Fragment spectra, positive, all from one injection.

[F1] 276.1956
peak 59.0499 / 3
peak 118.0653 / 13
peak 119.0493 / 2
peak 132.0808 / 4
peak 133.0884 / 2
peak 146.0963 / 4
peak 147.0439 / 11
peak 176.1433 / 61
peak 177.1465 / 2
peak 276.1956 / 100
Ion formula C17H26NO2+; adduct and structure open. (p = 0.99). CE 27.5.
Annotated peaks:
276.1956 C17H26NO2+ (precursor)
176.1433 C12H18N+
147.0439 C9H7O2+
146.0963 C10H12N+
132.0808 C9H10N+
118.0653 C8H8N+
59.0499 C3H7O+

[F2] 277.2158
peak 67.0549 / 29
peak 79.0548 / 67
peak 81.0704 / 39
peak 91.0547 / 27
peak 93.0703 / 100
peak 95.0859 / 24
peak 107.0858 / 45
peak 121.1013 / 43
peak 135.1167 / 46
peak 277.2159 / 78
Ion formula C18H29O2+; adduct and structure open. (p = 1.00). CE 27.5.
Annotated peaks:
277.2159 C18H29O2+ (precursor)
135.1167 C10H15+
121.1013 C9H13+
107.0858 C8H11+
95.0859 C7H11+
93.0703 C7H9+
91.0547 C7H7+
81.0704 C6H9+
79.0548 C6H7+
67.0549 C5H7+

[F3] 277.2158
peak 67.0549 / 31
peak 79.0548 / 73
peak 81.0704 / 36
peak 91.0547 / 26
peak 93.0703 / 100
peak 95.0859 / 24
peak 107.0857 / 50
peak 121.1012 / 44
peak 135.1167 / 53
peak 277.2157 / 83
Ion formula C18H29O2+; adduct and structure open. (p = 1.00). CE 27.5.
Annotated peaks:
277.2157 C18H29O2+ (precursor)
135.1167 C10H15+
121.1012 C9H13+
107.0857 C8H11+
95.0859 C7H11+
93.0703 C7H9+
91.0547 C7H7+
81.0704 C6H9+
79.0548 C6H7+
67.0549 C5H7+

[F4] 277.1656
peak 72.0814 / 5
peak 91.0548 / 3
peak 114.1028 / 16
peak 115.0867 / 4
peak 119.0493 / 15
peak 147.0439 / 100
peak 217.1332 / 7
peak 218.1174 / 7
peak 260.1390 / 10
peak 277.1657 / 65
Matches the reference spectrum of Coumaroyl agmatine. Formula C14H20N4O2, ion [M+H]+, structure NC(N)=NCCCCNC(=O)C=Cc1ccc(O)cc1. Belongs to Phenylpropanoids and polyketides / Cinnamic acids and derivatives. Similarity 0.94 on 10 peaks. CE 27.5.
Annotated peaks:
277.1657 C14H21N4O2+ (precursor)
260.1390 C14H18N3O2+ (loss of NH3)
218.1174 C13H16NO2+ (piece *CCCCNC(=O)C=Cc1ccc(O)cc1)
217.1332 C13H17N2O+ (loss of CH4N2O)
147.0439 C9H7O2+ coumaroyl acylium
119.0493 C8H7O+ (piece *C=Cc1ccc(O)cc1)
115.0867 C5H11N2O+
114.1028 C5H12N3+ (piece *CCCCN=C(N)N)
91.0548 C7H7+ benzyl/tropylium
72.0814 C4H10N+

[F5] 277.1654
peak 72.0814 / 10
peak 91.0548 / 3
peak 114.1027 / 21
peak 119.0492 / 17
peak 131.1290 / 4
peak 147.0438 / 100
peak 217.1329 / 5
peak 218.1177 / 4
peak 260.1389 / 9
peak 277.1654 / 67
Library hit: Coumaroyl agmatine; C14H20N4O2; [M+H]+; NC(N)=NCCCCNC(=O)C=Cc1ccc(O)cc1. Stereochemistry is not determined. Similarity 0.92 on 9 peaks. CE 27.5.
Annotated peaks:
277.1654 C14H21N4O2+ (precursor)
260.1389 C14H18N3O2+ (loss of NH3)
218.1177 C13H16NO2+ (piece *CCCCNC(=O)C=Cc1ccc(O)cc1)
217.1329 C13H17N2O+ (loss of CH4N2O)
147.0438 C9H7O2+ coumaroyl acylium
131.1290 C5H15N4+ (piece *NCCCCN=C(N)N)
119.0492 C8H7O+ (piece *C=Cc1ccc(O)cc1)
114.1027 C5H12N3+ (piece *CCCCN=C(N)N)
91.0548 C7H7+ benzyl/tropylium
72.0814 C4H10N+

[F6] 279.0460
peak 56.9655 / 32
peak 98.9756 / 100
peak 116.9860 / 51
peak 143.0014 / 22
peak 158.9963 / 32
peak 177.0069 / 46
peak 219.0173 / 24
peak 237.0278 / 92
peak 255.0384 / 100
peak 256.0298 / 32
No confident match or formula. CE 27.5.

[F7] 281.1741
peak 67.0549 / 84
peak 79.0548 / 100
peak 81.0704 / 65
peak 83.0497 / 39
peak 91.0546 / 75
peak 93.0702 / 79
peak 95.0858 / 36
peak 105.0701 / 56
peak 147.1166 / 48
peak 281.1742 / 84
Ion formula C16H25O4+; adduct and structure open. (p = 1.00). CE 27.5.
Annotated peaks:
281.1742 C16H25O4+ (precursor)
147.1166 C11H15+
105.0701 C8H9+
95.0858 C7H11+
93.0702 C7H9+
91.0546 C7H7+
83.0497 C5H7O+
81.0704 C6H9+
79.0548 C6H7+
67.0549 C5H7+

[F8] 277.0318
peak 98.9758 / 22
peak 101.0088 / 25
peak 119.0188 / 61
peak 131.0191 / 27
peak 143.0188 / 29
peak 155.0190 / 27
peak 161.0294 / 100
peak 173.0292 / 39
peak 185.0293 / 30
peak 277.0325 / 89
No annotation. CE 27.5.

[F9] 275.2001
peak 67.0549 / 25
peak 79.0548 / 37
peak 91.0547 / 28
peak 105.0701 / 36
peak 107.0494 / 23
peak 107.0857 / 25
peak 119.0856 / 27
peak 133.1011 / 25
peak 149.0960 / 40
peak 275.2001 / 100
Ion formula C18H27O2+; adduct and structure open. Class: Fatty Acyls. (p = 1.00). CE 27.5.
Annotated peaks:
275.2001 C18H27O2+ (precursor)
149.0960 C10H13O+
133.1011 C10H13+
119.0856 C9H11+
107.0857 C8H11+
107.0494 C7H7O+
105.0701 C8H9+
91.0547 C7H7+
79.0548 C6H7+
67.0549 C5H7+

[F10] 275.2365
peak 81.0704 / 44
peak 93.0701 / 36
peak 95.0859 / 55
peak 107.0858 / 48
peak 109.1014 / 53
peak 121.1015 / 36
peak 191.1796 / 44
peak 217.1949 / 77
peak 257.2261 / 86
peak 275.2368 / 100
Ion formula C19H31O+; adduct and structure open. (p = 1.00). CE 27.5.
Annotated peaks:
275.2368 C19H31O+ (precursor)
257.2261 C19H29+ (loss of H2O)
217.1949 C16H25+ (loss of C3H6O)
191.1796 C14H23+ (loss of C5H8O)
121.1015 C9H13+
109.1014 C8H13+
107.0858 C8H11+
95.0859 C7H11+
93.0701 C7H9+
81.0704 C6H9+

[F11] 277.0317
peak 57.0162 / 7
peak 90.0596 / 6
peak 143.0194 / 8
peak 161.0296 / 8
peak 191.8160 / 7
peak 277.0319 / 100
No annotation. CE 27.5.

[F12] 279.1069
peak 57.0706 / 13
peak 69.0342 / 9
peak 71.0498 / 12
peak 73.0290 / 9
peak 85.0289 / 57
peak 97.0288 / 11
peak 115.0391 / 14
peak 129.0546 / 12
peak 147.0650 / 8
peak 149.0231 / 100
Ion formula C11H19O8+; adduct and structure open. (p = 0.98). CE 27.5.
Annotated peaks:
149.0231 C8H5O3+
147.0650 C6H11O4+
129.0546 C6H9O3+
115.0391 C5H7O3+
97.0288 C5H5O2+
85.0289 C4H5O2+
73.0290 C3H5O2+
71.0498 C4H7O+
69.0342 C4H5O+
57.0706 C4H9+

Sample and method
Organism listed for the study: Ziziphus jujuba
Mass spectrometer: Q Exactive
Project: Reference metabolome of Ziziphus jujuba, several tissues, redundant spectra removed
